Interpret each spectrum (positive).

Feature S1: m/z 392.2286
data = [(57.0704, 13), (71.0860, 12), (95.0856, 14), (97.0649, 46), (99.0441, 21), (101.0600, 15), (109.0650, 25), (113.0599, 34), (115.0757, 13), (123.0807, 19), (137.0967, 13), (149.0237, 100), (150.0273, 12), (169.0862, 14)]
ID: C18H34NO8+; most likely C18H30O8 as [M+NH4]+. No structure assigned. Eluted at 3.8 min.
Peak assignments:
- 169.0862 = C9H13O3+
- 149.0237 = C8H5O3+
- 137.0967 = C9H13O+
- 123.0807 = C8H11O+
- 115.0757 = C6H11O2+
- 113.0599 = C6H9O2+
- 109.0650 = C7H9O+
- 101.0600 = C5H9O2+
- 99.0441 = C5H7O2+
- 97.0649 = C6H9O+
- 95.0856 = C7H11+
- 71.0860 = C5H11+
- 57.0704 = C4H9+

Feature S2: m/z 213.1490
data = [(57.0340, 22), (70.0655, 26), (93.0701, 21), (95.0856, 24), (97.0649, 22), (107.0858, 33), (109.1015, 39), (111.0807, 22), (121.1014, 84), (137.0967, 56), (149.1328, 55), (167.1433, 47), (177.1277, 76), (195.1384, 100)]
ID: Level 4: C12H21O3+. Eluted at 3.8 min.
Peak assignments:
- 195.1384 = C12H19O2+
- 177.1277 = C12H17O+
- 167.1433 = C11H19O+
- 149.1328 = C11H17+
- 137.0967 = C9H13O+
- 121.1014 = C9H13+
- 111.0807 = C7H11O+
- 109.1015 = C8H13+
- 107.0858 = C8H11+
- 97.0649 = C6H9O+
- 95.0856 = C7H11+
- 93.0701 = C7H9+
- 57.0340 = C3H5O+

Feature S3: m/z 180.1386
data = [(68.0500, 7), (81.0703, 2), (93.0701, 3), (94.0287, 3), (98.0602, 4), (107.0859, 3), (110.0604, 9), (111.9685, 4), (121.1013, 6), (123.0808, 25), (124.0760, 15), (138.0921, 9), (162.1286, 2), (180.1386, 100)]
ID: Ion formula C11H18NO+; adduct and structure open. Eluted at 3.8 min.
Peak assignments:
- 180.1386 = C11H18NO+ (precursor)
- 162.1286 = C11H16N+
- 138.0921 = C8H12NO+
- 124.0760 = C7H10NO+
- 123.0808 = C8H11O+
- 121.1013 = C9H13+
- 110.0604 = C6H8NO+
- 107.0859 = C8H11+
- 98.0602 = C5H8NO+
- 94.0287 = C5H4NO+
- 93.0701 = C7H9+
- 81.0703 = C6H9+
- 68.0500 = C4H6N+

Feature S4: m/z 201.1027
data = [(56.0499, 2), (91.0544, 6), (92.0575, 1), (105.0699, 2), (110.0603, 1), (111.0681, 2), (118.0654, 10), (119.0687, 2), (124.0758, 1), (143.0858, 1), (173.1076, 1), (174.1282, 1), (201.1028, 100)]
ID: C12H13N2O+; most likely C12H12N2O as [M+H]+. No structure assigned. Eluted at 3.8 min.
Possible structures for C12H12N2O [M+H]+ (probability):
- 4-benzylidene-2-ethyl-1H-imidazol-5-one, CCC1=NC(=Cc2ccccc2)C(=O)N1 38%
- something else 62%
Peak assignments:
- 201.1028 = C12H13N2O+ (precursor)
- 173.1076 = C11H13N2+
- 143.0858 = C11H11+
- 124.0758 = C7H10NO+
- 118.0654 = C8H8N+
- 110.0603 = C6H8NO+
- 105.0699 = C8H9+
- 91.0544 = C7H7+
- 56.0499 = C3H6N+

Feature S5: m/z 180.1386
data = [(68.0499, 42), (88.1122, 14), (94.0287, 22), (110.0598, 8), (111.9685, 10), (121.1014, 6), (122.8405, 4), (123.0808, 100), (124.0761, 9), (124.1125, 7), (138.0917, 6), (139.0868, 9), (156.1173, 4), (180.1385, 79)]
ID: Ion formula C11H18NO+; adduct and structure open. Eluted at 3.8 min.
Peak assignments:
- 180.1385 = C11H18NO+ (precursor)
- 138.0917 = C8H12NO+
- 124.1125 = C8H14N+
- 124.0761 = C7H10NO+
- 123.0808 = C8H11O+
- 121.1014 = C9H13+
- 110.0598 = C6H8NO+
- 94.0287 = C5H4NO+
- 88.1122 = C5H14N+
- 68.0499 = C4H6N+

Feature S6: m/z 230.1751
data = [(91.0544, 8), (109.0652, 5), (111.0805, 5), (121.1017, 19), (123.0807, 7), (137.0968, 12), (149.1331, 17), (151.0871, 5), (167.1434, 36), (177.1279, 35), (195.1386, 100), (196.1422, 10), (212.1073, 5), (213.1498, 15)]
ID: C12H24NO3+; most likely C12H20O3 as [M+NH4]+. No structure assigned. Class: Lactones. Eluted at 3.8 min.
Peak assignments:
- 213.1498 = C12H21O3+
- 195.1386 = C12H19O2+
- 177.1279 = C12H17O+
- 167.1434 = C11H19O+
- 149.1331 = C11H17+
- 137.0968 = C9H13O+
- 123.0807 = C8H11O+
- 121.1017 = C9H13+
- 111.0805 = C7H11O+
- 109.0652 = C7H9O+
- 91.0544 = C7H7+

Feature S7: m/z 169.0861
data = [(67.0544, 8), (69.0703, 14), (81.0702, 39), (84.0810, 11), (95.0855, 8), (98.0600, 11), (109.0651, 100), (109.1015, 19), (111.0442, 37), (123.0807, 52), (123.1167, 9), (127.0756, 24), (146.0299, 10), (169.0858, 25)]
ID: The ion is best explained as C9H13O3+. Eluted at 3.8 min.
Peak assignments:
- 169.0858 = C9H13O3+ (precursor)
- 127.0756 = C7H11O2+
- 123.0807 = C8H11O+
- 111.0442 = C6H7O2+
- 109.0651 = C7H9O+
- 95.0855 = C7H11+
- 81.0702 = C6H9+
- 69.0703 = C5H9+
- 67.0544 = C5H7+

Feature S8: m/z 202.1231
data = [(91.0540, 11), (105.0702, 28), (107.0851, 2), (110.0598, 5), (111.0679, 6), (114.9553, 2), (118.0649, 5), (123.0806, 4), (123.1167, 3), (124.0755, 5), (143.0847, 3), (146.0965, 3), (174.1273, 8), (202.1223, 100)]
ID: Ion formula C13H16NO+; adduct and structure open. Eluted at 3.8 min.
Possible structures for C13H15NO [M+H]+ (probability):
- N-(2-phenylethyl)pent-4-ynamide, C#CCCC(=O)NCCc1ccccc1 30%
- N-but-3-ynyl-3-phenylpropanamide, C#CCCNC(=O)CCc1ccccc1 4%
- something else 66%
Peak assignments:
- 202.1223 = C13H16NO+ (precursor)
- 174.1273 = C12H16N+
- 146.0965 = C10H12N+
- 124.0755 = C7H10NO+
- 123.0806 = C8H11O+
- 118.0649 = C8H8N+
- 110.0598 = C6H8NO+
- 107.0851 = C8H11+
- 105.0702 = C8H9+
- 91.0540 = C7H7+

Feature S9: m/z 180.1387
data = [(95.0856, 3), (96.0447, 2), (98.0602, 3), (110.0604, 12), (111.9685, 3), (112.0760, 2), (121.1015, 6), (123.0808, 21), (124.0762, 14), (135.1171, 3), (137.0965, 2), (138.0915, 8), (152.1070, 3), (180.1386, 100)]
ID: Ion formula C11H18NO+; adduct and structure open. Eluted at 3.9 min.
Peak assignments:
- 180.1386 = C11H18NO+ (precursor)
- 152.1070 = C9H14NO+
- 138.0915 = C8H12NO+
- 137.0965 = C9H13O+
- 135.1171 = C10H15+
- 124.0762 = C7H10NO+
- 123.0808 = C8H11O+
- 121.1015 = C9H13+
- 112.0760 = C6H10NO+
- 110.0604 = C6H8NO+
- 98.0602 = C5H8NO+
- 96.0447 = C5H6NO+
- 95.0856 = C7H11+

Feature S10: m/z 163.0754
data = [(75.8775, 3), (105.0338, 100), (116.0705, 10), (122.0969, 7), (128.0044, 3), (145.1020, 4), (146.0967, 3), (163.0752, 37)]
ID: Ion formula C10H11O2+; adduct and structure open. Possibly formed in the source. Eluted at 3.9 min.
Peak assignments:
- 163.0752 = C10H11O2+ (precursor)
- 105.0338 = C7H5O+

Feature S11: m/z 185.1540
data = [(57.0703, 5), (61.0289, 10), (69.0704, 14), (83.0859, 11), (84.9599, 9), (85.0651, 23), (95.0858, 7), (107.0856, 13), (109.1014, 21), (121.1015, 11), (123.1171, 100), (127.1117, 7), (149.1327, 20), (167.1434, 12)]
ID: C11H21O2+; most likely C11H20O2 as [M+H]+. No structure assigned. Eluted at 3.9 min.
Peak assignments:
- 167.1434 = C11H19O+
- 149.1327 = C11H17+
- 127.1117 = C8H15O+
- 123.1171 = C9H15+
- 121.1015 = C9H13+
- 109.1014 = C8H13+
- 107.0856 = C8H11+
- 95.0858 = C7H11+
- 85.0651 = C5H9O+
- 83.0859 = C6H11+
- 69.0704 = C5H9+
- 61.0289 = C2H5O2+
- 57.0703 = C4H9+

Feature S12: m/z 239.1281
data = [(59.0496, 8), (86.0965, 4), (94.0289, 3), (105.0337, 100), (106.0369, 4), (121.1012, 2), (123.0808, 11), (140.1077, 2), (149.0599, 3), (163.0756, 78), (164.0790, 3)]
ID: C13H19O4+; most likely C13H18O4 as [M+H]+. No structure assigned. Eluted at 3.9 min.
Possible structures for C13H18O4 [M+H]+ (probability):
- 2-[2-(2-methoxyethoxy)ethoxy]-1-phenylethanone, COCCOCCOCC(=O)c1ccccc1 14%
- 1-(2-hydroxypropoxy)propan-2-yl benzoate, CC(O)COCC(C)OC(=O)c1ccccc1 9%
- something else 77%
Peak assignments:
- 163.0756 = C10H11O2+
- 123.0808 = C8H11O+
- 105.0337 = C7H5O+
- 59.0496 = C3H7O+

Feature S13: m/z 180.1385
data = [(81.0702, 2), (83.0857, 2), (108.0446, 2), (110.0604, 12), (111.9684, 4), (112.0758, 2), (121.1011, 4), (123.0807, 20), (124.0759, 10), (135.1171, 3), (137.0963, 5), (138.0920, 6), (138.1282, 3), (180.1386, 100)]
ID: Ion formula C11H18NO+; adduct and structure open. Eluted at 4.0 min.
Peak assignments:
- 180.1386 = C11H18NO+ (precursor)
- 138.1282 = C9H16N+
- 138.0920 = C8H12NO+
- 137.0963 = C9H13O+
- 135.1171 = C10H15+
- 124.0759 = C7H10NO+
- 123.0807 = C8H11O+
- 121.1011 = C9H13+
- 112.0758 = C6H10NO+
- 110.0604 = C6H8NO+
- 108.0446 = C6H6NO+
- 83.0857 = C6H11+
- 81.0702 = C6H9+

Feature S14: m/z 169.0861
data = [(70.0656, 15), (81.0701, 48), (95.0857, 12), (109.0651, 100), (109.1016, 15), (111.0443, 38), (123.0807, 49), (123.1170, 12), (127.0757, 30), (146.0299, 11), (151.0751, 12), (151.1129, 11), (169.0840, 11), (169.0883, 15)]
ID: Precursor ion composition C9H13O3+; no structure assigned. Eluted at 4.0 min.
Peak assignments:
- 169.0883 = C9H13O3+ (precursor)
- 151.0751 = C9H11O2+
- 127.0757 = C7H11O2+
- 123.0807 = C8H11O+
- 111.0443 = C6H7O2+
- 109.0651 = C7H9O+
- 95.0857 = C7H11+
- 81.0701 = C6H9+

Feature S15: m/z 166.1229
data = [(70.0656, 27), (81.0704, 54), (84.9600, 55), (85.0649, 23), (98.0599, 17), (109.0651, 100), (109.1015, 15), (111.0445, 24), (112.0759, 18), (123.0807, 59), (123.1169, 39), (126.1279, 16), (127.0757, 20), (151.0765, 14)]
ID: Ion formula C10H16NO+; adduct and structure open. Eluted at 4.0 min.
Peak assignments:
- 123.1169 = C9H15+
- 123.0807 = C8H11O+
- 112.0759 = C6H10NO+
- 109.1015 = C8H13+
- 109.0651 = C7H9O+
- 98.0599 = C5H8NO+
- 85.0649 = C5H9O+
- 81.0704 = C6H9+
- 70.0656 = C4H8N+

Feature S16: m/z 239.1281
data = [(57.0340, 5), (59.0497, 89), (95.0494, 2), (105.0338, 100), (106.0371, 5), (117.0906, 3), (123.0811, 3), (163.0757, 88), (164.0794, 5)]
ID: C13H19O4+; most likely C13H18O4 as [M+H]+. No structure assigned. Eluted at 4.0 min.
Possible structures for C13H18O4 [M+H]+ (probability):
- 2-[2-(2-methoxyethoxy)ethoxy]-1-phenylethanone, COCCOCCOCC(=O)c1ccccc1 14%
- 1-(2-hydroxypropoxy)propan-2-yl benzoate, CC(O)COCC(C)OC(=O)c1ccccc1 9%
- something else 77%
Peak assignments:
- 163.0757 = C10H11O2+
- 105.0338 = C7H5O+
- 59.0497 = C3H7O+
- 57.0340 = C3H5O+

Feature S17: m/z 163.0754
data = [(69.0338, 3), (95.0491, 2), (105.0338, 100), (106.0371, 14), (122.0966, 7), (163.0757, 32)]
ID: Ion formula C10H11O2+; adduct and structure open. Possibly formed in the source. Eluted at 4.0 min.
Peak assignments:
- 163.0757 = C10H11O2+ (precursor)
- 105.0338 = C7H5O+

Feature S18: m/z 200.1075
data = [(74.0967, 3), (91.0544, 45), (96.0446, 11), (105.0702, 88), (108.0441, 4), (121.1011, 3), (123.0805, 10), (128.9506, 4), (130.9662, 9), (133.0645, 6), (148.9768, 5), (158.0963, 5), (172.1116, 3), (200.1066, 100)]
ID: C13H14NO+; most likely C13H13NO as [M+H]+. No structure assigned. Eluted at 4.0 min.
Peak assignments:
- 200.1066 = C13H14NO+ (precursor)
- 158.0963 = C11H12N+
- 133.0645 = C9H9O+
- 123.0805 = C8H11O+
- 108.0441 = C6H6NO+
- 105.0702 = C8H9+
- 96.0446 = C5H6NO+
- 91.0544 = C7H7+

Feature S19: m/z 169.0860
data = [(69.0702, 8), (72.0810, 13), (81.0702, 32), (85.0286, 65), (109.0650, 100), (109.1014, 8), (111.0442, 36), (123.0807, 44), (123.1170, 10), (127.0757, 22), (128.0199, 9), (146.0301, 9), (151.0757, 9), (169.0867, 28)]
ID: Ion formula C9H13O3+; adduct and structure open. Eluted at 4.1 min.
Peak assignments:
- 169.0867 = C9H13O3+ (precursor)
- 151.0757 = C9H11O2+
- 127.0757 = C7H11O2+
- 123.0807 = C8H11O+
- 111.0442 = C6H7O2+
- 109.0650 = C7H9O+
- 85.0286 = C4H5O2+
- 81.0702 = C6H9+
- 69.0702 = C5H9+

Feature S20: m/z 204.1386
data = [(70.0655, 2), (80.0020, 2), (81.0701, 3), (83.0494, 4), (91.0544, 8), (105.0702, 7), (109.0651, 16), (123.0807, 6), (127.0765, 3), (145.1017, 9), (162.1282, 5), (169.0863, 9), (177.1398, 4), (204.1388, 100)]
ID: Ion formula C13H18NO+; adduct and structure open. Eluted at 4.1 min.
Peak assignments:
- 204.1388 = C13H18NO+ (precursor)
- 162.1282 = C11H16N+
- 145.1017 = C11H13+
- 123.0807 = C8H11O+
- 109.0651 = C7H9O+
- 105.0702 = C8H9+
- 91.0544 = C7H7+
- 83.0494 = C5H7O+
- 81.0701 = C6H9+
- 70.0655 = C4H8N+

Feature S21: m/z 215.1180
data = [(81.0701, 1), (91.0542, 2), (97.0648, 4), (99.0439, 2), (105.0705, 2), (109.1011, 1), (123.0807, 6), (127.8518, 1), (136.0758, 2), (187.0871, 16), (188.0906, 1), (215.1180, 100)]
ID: C13H15N2O+; most likely C13H14N2O as [M+H]+. No structure assigned. Eluted at 4.1 min.
Peak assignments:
- 215.1180 = C13H15N2O+ (precursor)
- 187.0871 = C11H11N2O+
- 136.0758 = C8H10NO+
- 123.0807 = C8H11O+
- 105.0705 = C8H9+
- 97.0648 = C6H9O+
- 91.0542 = C7H7+
- 81.0701 = C6H9+

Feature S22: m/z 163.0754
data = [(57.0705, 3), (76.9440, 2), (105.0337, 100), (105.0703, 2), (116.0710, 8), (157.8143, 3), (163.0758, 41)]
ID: Ion formula C10H11O2+; adduct and structure open. Eluted at 4.1 min.
Possible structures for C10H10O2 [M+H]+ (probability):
- Benzoylacetone, CC(=O)CC(=O)c1ccccc1 48%
- Allyl benzoate, C=CCOC(=O)c1ccccc1 10%
- something else 42%
Peak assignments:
- 163.0758 = C10H11O2+ (precursor)
- 105.0337 = C7H5O+

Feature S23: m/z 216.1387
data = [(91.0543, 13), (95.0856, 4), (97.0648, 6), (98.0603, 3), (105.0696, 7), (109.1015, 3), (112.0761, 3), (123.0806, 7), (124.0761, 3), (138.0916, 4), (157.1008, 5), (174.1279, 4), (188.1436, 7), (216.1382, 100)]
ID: C14H18NO+; most likely C14H17NO as [M+H]+. No structure assigned. Eluted at 4.2 min.
Peak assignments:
- 216.1382 = C14H18NO+ (precursor)
- 188.1436 = C13H18N+
- 174.1279 = C12H16N+
- 157.1008 = C12H13+
- 138.0916 = C8H12NO+
- 124.0761 = C7H10NO+
- 123.0806 = C8H11O+
- 112.0761 = C6H10NO+
- 109.1015 = C8H13+
- 105.0696 = C8H9+
- 98.0603 = C5H8NO+
- 97.0648 = C6H9O+
- 95.0856 = C7H11+
- 91.0543 = C7H7+

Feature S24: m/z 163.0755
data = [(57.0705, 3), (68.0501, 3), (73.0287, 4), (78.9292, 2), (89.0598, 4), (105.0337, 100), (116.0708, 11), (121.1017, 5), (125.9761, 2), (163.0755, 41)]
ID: Ion formula C10H11O2+; adduct and structure open. Eluted at 4.2 min.
Possible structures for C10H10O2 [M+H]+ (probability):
- Benzoylacetone, CC(=O)CC(=O)c1ccccc1 48%
- Allyl benzoate, C=CCOC(=O)c1ccccc1 10%
- something else 42%
Peak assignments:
- 163.0755 = C10H11O2+ (precursor)
- 105.0337 = C7H5O+

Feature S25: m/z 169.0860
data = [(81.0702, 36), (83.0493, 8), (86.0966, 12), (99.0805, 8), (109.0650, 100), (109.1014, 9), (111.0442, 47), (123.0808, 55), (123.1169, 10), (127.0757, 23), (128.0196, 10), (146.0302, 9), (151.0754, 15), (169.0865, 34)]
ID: The ion is best explained as C9H13O3+. Eluted at 4.2 min.
Peak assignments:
- 169.0865 = C9H13O3+ (precursor)
- 151.0754 = C9H11O2+
- 127.0757 = C7H11O2+
- 123.0808 = C8H11O+
- 111.0442 = C6H7O2+
- 109.0650 = C7H9O+
- 99.0805 = C6H11O+
- 83.0493 = C5H7O+
- 81.0702 = C6H9+

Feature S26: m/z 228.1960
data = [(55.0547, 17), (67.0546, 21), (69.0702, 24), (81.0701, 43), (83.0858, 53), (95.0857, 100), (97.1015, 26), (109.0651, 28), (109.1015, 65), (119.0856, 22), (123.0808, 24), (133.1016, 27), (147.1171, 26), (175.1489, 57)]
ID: Ion formula C13H26NO2+; adduct and structure open. Class: Fatty Acyls. Eluted at 4.2 min.
Peak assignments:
- 175.1489 = C13H19+
- 147.1171 = C11H15+
- 133.1016 = C10H13+
- 123.0808 = C8H11O+
- 119.0856 = C9H11+
- 109.1015 = C8H13+
- 109.0651 = C7H9O+
- 97.1015 = C7H13+
- 95.0857 = C7H11+
- 83.0858 = C6H11+
- 81.0701 = C6H9+
- 69.0702 = C5H9+
- 67.0546 = C5H7+
- 55.0547 = C4H7+

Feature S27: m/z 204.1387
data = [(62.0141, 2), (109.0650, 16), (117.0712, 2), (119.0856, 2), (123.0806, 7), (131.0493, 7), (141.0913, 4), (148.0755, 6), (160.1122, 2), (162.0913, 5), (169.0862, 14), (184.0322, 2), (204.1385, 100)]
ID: Ion formula C13H18NO+; adduct and structure open. Eluted at 4.3 min.
Peak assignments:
- 204.1385 = C13H18NO+ (precursor)
- 162.0913 = C10H12NO+
- 160.1122 = C11H14N+
- 148.0755 = C9H10NO+
- 131.0493 = C9H7O+
- 123.0806 = C8H11O+
- 119.0856 = C9H11+
- 109.0650 = C7H9O+

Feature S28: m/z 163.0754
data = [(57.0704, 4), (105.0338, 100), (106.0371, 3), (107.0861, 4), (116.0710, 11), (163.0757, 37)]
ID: Ion formula C10H11O2+; adduct and structure open. Eluted at 4.5 min.
Possible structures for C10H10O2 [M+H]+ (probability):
- Benzoylacetone, CC(=O)CC(=O)c1ccccc1 48%
- Allyl benzoate, C=CCOC(=O)c1ccccc1 10%
- something else 42%
Peak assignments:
- 163.0757 = C10H11O2+ (precursor)
- 105.0338 = C7H5O+

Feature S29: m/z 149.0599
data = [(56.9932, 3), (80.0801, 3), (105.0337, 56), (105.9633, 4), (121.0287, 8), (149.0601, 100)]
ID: C9H9O2+; most likely C9H8O2 as [M+H]+. No structure assigned. Eluted at 4.6 min.
Possible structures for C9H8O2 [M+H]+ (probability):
- Vinyl benzoate, C=COC(=O)c1ccccc1 30%
- 3,4-dihydro-2H-benzo[b][1,4]dioxepine, C1=C=CC2=C(C=1)OCCCO2 11%
- something else 59%
Peak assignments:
- 149.0601 = C9H9O2+ (precursor)
- 121.0287 = C7H5O2+
- 105.0337 = C7H5O+

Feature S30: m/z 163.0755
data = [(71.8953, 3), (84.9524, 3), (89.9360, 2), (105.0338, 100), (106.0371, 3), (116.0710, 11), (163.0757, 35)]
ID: Ion formula C10H11O2+; adduct and structure open. Eluted at 4.7 min.
Possible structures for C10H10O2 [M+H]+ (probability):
- Benzoylacetone, CC(=O)CC(=O)c1ccccc1 48%
- Allyl benzoate, C=CCOC(=O)c1ccccc1 10%
- something else 42%
Peak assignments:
- 163.0757 = C10H11O2+ (precursor)
- 105.0338 = C7H5O+

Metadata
Organism or sample type: Homo sapiens
Instrument: Q Exactive
Material: tooth crown (enamel and dentin)
Method: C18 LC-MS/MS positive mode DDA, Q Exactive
Treatment: hydrogen peroxide bleaching
Study: phase 3 300 human teeth samples
